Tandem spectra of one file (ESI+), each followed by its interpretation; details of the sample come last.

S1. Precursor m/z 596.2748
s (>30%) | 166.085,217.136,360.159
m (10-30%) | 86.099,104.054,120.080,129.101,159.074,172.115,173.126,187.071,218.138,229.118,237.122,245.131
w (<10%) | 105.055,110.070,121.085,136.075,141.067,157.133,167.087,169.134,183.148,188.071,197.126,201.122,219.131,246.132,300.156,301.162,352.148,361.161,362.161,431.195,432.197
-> Ion C27H42N5O8S+, likely [M+H]+ of C27H41N5O8S; structure open. Class: Carboxylic acids and derivatives. Retention time: 4.2 min.
Peak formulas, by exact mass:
431.195 C18H31N4O6S+
360.159 C15H26N3O5S+
300.156 C13H22N3O5+
229.118 C10H17N2O4+
217.136 C10H21N2OS+
197.126 C5H17N4O4+
187.071 C7H11N2O4+
172.115 C9H18NS+
169.134 C9H17N2O+
166.085 C7H10N4O+•
141.067 C6H9N2O2+
136.075 C8H10NO+
120.080 C8H10N+
104.054 C4H10NS+
Structure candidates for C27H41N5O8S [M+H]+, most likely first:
CSCCC(N)C(=O)NC(CC(C)C)C(=O)NC(CC(=O)O)C(=O)NC(C)C(=O)NC(Cc1ccccc1)C(=O)O (in silico), p=0.19
none of these, p=0.81

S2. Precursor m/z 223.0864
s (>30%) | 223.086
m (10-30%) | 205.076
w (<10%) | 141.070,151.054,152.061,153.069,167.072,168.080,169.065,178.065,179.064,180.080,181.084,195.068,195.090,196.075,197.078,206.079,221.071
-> Ion C14H11N2O+, likely [M+H]+ of C14H10N2O; structure open. Retention time: 4.3 min.
Peak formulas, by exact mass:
223.086 C14H11N2O+ precursor
205.076 C14H9N2+ (loss of H2O)
196.075 C13H10NO+ (loss of HCN)
178.065 C13H8N+ (loss of CH3NO)
167.072 C12H9N+•
Structure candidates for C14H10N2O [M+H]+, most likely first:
Lophocladine A, O=c1[nH]cc(-c2ccccc2)c2ccncc12, p=0.18
5-phenyl-3H-quinazolin-4-one, O=c1[nH]cnc2cccc(-c3ccccc3)c12, p=0.03
none of these, p=0.79

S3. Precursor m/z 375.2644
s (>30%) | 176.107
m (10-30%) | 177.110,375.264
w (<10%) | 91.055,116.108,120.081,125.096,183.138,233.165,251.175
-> Ion C22H35N2O3+, likely [M+H]+ of C22H34N2O3; structure open. Class: Benzene and substituted derivatives. Retention time: 5.2 min.
Peak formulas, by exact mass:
375.264 C22H35N2O3+ precursor
251.175 C14H23N2O2+
233.165 C14H21N2O+
183.138 C11H19O2+
176.107 C11H14NO+
125.096 C8H13O+
91.055 C7H7+

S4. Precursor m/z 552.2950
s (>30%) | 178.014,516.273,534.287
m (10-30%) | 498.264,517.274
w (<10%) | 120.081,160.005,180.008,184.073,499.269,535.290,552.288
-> Ion C27H47NNaO7S+, likely [M+Na]+ of C27H47NO7S; structure open. Class: Steroids and steroid derivatives. Retention time: 5.3 min.
Peak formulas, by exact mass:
534.287 C27H45NNaO6S+ (loss of H2O)
184.073 C10H11NNaO+
160.005 C3H7NNaO3S+
120.081 C8H10N+
Structure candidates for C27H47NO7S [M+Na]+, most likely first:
CC(CCC(=O)NC(CO)CS(=O)(=O)O)C1CCC2C3CCC4CC(O)CCC4(C)C3CC(O)C12C, p=0.30
CC(CCC(=O)NC(CO)CS(=O)(=O)O)C1CCC2C3C(O)CC4CC(O)CCC4(C)C3CCC12C (in silico), p=0.11
none of these, p=0.59

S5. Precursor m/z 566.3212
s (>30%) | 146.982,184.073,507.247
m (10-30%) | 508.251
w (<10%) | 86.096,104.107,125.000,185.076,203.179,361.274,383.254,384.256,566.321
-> Ion formula C28H50NNaO7P+; adduct and structure open. Class: Glycerophospholipids. Retention time: 6.3 min.
Peak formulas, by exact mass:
566.321 C28H50NNaO7P+ precursor
507.247 C25H41NaO7P+ (loss of C3H9N)
361.274 C23H37O3+
146.982 C2H5NaO4P+
104.107 C5H14NO+
86.096 C5H12N+

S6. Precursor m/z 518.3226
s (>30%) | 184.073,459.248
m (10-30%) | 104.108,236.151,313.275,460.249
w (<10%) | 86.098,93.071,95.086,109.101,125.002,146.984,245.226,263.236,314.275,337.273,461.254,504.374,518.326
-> Ion formula C24H50NNaO7P+; adduct and structure open. Class: Glycerophospholipids. Retention time: 6.6 min.
Peak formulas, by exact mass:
518.326 C24H50NNaO7P+ precursor
459.248 C21H41NaO7P+ (loss of C3H9N)
337.273 C19H38NaO3+
313.275 C19H37O3+
146.984 C4H4O4P+
104.108 C5H14NO+

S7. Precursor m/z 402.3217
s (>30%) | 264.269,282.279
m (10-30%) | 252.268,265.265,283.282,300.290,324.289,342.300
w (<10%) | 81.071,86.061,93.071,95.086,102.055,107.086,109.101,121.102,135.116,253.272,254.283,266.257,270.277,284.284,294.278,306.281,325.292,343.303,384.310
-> Ion C22H44NO5+, likely [M+H]+ of C22H43NO5; structure open. Class: Carboxylic acids and derivatives. Retention time: 7.2 min.
Peak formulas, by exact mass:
342.300 C20H40NO3+ (loss of C2H4O2)
300.290 C18H38NO2+
282.279 C18H36NO+
264.269 C18H34N+
Structure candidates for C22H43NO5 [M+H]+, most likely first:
CCCCCCCCCCCCCCC(OC(C)=O)C(O)C(CO)NC(C)=O, p=0.17
CCCCCCCCCCCCCCC(O)C(OC(C)=O)C(CO)NC(C)=O, p=0.08
CCCCCCCCCCCCCCC(OC(C)=O)C(OC(C)=O)C(N)CO, p=0.04
CCCCCCCCCCCCCCC(O)C(O)C(CO)N(C(C)=O)C(C)=O, p=0.04
none of these, p=0.67

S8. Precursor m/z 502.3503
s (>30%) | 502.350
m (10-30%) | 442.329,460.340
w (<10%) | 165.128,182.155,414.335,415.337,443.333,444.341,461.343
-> Ion formula C28H49NNaO5+; adduct and structure open. This ion alone may not settle the call. Retention time: 7.5 min.
Peak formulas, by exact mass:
502.350 C28H49NNaO5+ precursor
460.340 C26H47NNaO4+ (loss of C2H2O)
442.329 C26H45NNaO3+ (loss of C2H4O2)
414.335 C25H45NNaO2+ (loss of C3H4O3)

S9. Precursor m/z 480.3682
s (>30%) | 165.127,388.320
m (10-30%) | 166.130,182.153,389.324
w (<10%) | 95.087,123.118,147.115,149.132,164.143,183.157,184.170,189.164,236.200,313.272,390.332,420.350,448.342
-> Ion formula C28H50NO5+; adduct and structure open. Retention time: 7.5 min.
Peak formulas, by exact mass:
182.153 C11H20NO+
165.127 C11H17O+

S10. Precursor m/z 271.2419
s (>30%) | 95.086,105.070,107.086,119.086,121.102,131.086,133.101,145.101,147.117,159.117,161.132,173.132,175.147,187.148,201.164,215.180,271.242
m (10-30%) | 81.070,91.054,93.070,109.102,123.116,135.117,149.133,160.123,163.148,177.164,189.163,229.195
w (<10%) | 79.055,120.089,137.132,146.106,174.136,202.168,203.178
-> Ion formula C20H31+; adduct and structure open. Retention time: 7.5 min.
Peak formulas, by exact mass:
271.242 C20H31+ precursor
229.195 C17H25+ (loss of C3H6)
215.180 C16H23+ (loss of C4H8)
201.164 C15H21+ (loss of C5H10)
187.148 C14H19+ (loss of C6H12)
177.164 C13H21+ (loss of C7H10)
173.132 C13H17+ (loss of C7H14)
163.148 C12H19+
161.132 C12H17+
159.117 C12H15+
149.133 C11H17+
147.117 C11H15+
145.101 C11H13+
137.132 C10H17+
135.117 C10H15+
133.101 C10H13+
131.086 C10H11+
123.116 C9H15+
121.102 C9H13+
119.086 C9H11+
109.102 C8H13+
107.086 C8H11+
105.070 C8H9+
95.086 C7H11+
93.070 C7H9+
91.054 C7H7+
81.070 C6H9+
79.055 C6H7+

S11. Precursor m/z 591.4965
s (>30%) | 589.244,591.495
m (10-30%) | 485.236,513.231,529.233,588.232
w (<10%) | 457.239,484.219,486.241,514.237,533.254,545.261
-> Not annotated. Retention time: 9.1 min.

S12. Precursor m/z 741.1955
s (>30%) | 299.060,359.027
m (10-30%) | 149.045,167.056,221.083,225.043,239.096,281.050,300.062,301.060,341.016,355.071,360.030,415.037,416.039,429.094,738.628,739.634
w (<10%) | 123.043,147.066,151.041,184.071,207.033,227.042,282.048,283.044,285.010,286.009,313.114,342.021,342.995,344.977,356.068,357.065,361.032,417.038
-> Unassigned. Retention time: 10.3 min.

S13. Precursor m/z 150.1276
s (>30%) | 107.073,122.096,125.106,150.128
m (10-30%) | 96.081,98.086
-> Ion formula C10H16N+; adduct and structure open. Retention time: 11.9 min.
Peak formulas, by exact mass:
150.128 C10H16N+ precursor
122.096 C8H12N+ (loss of C2H4)
107.073 C7H9N+•
96.081 C6H10N+ (loss of C4H6)

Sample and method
Source: Kyphosus cinerascens
Acquired on: maXis
Preparation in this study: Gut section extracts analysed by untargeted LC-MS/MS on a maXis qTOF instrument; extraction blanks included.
Treatment: wild diet
Setting: wild-caught
Material: stomach
Study: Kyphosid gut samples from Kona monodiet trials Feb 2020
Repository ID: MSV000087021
